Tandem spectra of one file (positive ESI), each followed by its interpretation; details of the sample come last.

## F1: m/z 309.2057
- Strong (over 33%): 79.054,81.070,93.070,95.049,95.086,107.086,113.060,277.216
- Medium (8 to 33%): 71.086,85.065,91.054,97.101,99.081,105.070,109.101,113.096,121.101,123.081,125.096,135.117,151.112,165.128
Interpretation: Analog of FA 18:3;O; mass difference +13.9793, +O -H2. (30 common, 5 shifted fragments) So [M+H]+ of C18H28O4. Most simply CH2 oxidized to a carbonyl, position undetermined. The formula is firmer than the structure. Retention time: 643 s.
Fragment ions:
  71.086 C5H11+
  79.054 C6H7+
  81.070 C6H9+
  85.065 C5H9O+
  91.054 C7H7+
  93.070 C7H9+
  95.049 C6H7O+
  95.086 C7H11+
  97.101 C7H13+
  99.081 C6H11O+
  105.070 C8H9+
  107.086 C8H11+
  109.101 C8H13+
  113.060 C6H9O2+ loss of C12H20O2
  113.096 C7H13O+ loss of C11H16O3
  121.101 C9H13+ loss of C9H16O4
  123.081 C8H11O+ loss of C10H18O3
  125.096 C8H13O+ loss of C10H16O3
  135.117 C10H15+ loss of C8H14O4
  151.112 C10H15O+ loss of C8H14O3
  165.128 C11H17O+ loss of C7H12O3

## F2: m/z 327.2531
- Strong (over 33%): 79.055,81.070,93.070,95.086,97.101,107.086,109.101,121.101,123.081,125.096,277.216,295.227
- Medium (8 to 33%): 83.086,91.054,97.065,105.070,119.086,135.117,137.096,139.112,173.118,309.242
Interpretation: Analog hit: methyl (2E,6E,10R)-10,11-dihydroxy-3,7,11-trimethyldodeca-2,6-dienoate | COC(=O)C=C(C)CCC=C(C)CCC(O)C(C)(C)O | [M+H]+ | delta +42.0470 | +C3H6. (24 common, 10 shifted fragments) Formula C19H34O4, [M+H]+. Treat the relationship as a lead only. Retention time: 645 s.
Fragment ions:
  79.055 C6H7+
  81.070 C6H9+
  83.086 C6H11+
  91.054 C7H7+
  93.070 C7H9+
  95.086 C7H11+
  97.101 C7H13+
  105.070 C8H9+
  107.086 C8H11+
  109.101 C8H13+
  119.086 C9H11+
  121.101 C9H13+
  123.081 C8H11O+
  125.096 C8H13O+
  135.117 C10H15+ loss of C9H20O4
  137.096 C9H13O+ loss of C10H22O3
  277.216 C18H29O2+ loss of CH6O2
  295.227 C18H31O3+ loss of CH4O
  309.242 C19H33O3+ loss of H2O

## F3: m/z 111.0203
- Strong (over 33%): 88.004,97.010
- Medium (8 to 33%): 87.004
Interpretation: Unassigned. Retention time: 657 s.

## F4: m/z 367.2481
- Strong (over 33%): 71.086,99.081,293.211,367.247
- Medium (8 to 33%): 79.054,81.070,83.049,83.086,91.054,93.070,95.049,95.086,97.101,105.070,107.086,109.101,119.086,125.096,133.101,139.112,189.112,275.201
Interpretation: Best ion formula, uncertain: C21H35O5+. Retention time: 660 s.
Fragment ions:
  71.086 C5H11+
  79.054 C6H7+
  81.070 C6H9+
  83.049 C5H7O+
  83.086 C6H11+
  91.054 C7H7+
  93.070 C7H9+
  95.049 C6H7O+
  95.086 C7H11+
  97.101 C7H13+
  99.081 C6H11O+
  105.070 C8H9+
  107.086 C8H11+
  109.101 C8H13+
  119.086 C9H11+
  125.096 C8H13O+
  133.101 C10H13+
  139.112 C9H15O+
  189.112 C9H17O4+ loss of C12H18O
  275.201 C18H27O2+ loss of C3H8O3
  293.211 C18H29O3+ loss of C3H6O2
  367.247 precursor

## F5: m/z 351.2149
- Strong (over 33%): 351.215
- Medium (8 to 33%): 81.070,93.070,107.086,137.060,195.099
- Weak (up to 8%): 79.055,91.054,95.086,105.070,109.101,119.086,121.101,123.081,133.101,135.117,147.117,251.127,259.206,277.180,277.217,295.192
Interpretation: Ion formula C18H32NaO5+; adduct and structure open. Another ion of the same compound would help confirm this. Retention time: 662 s.
Fragment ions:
  79.055 C6H7+
  81.070 C6H9+
  91.054 C7H7+
  93.070 C7H9+
  95.086 C7H11+
  105.070 C8H9+
  107.086 C8H11+
  109.101 C8H13+
  119.086 C9H11+
  121.101 C9H13+
  123.081 C8H11O+
  133.101 C10H13+
  135.117 C10H15+
  137.060 C8H9O2+
  147.117 C11H15+
  195.099 C9H16NaO3+ loss of C9H16O2
  251.127 C12H20NaO4+ loss of C6H12O
  259.206 C18H27O+ loss of H5NaO4
  277.180 C17H25O3+ loss of CH7NaO2
  277.217 C18H29O2+ loss of H3NaO3
  295.192 C17H27O4+ loss of CH5NaO
  351.215 precursor

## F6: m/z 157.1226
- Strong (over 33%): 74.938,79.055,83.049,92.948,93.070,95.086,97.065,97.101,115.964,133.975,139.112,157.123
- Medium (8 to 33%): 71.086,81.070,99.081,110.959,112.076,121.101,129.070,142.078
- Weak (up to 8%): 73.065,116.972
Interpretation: Likely formula C9H16O2 ([M+H]+, ion C9H17O2+). Retention time: 669 s.
Fragment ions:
  71.086 C5H11+ loss of C4H6O2
  73.065 C4H9O+ loss of C5H8O
  79.055 C6H7+ loss of C3H10O2
  81.070 C6H9+ loss of C3H8O2
  83.049 C5H7O+ loss of C4H10O
  93.070 C7H9+ loss of C2H8O2
  95.086 C7H11+ loss of C2H6O2
  97.065 C6H9O+ loss of C3H8O
  97.101 C7H13+ loss of C2H4O2
  99.081 C6H11O+ loss of C3H6O
  121.101 C9H13+ loss of 2 H2O
  139.112 C9H15O+ loss of H2O
  157.123 precursor

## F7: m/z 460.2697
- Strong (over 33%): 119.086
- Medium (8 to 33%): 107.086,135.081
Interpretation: The ion is best explained as C26H38NO6+. Retention time: 673 s.
Fragment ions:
  107.086 C8H11+
  119.086 C9H11+
  135.081 C9H11O+

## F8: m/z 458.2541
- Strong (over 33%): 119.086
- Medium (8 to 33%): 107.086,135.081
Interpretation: The ion is best explained as C26H36NO6+. Retention time: 673 s.
Fragment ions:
  107.086 C8H11+
  119.086 C9H11+
  135.081 C9H11O+

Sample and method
Organism or sample type: Solanum lycopersicum
Acquired on: Q Exactive
Study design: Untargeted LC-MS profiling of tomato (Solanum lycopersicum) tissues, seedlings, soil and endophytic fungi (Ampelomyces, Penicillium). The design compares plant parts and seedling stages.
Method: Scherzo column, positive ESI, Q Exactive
Material: Endocarp
Extract: methanol-water (1:1)
Data set: Tomato Endophyte Positive Mode
Tags: Tomato, Endophyte
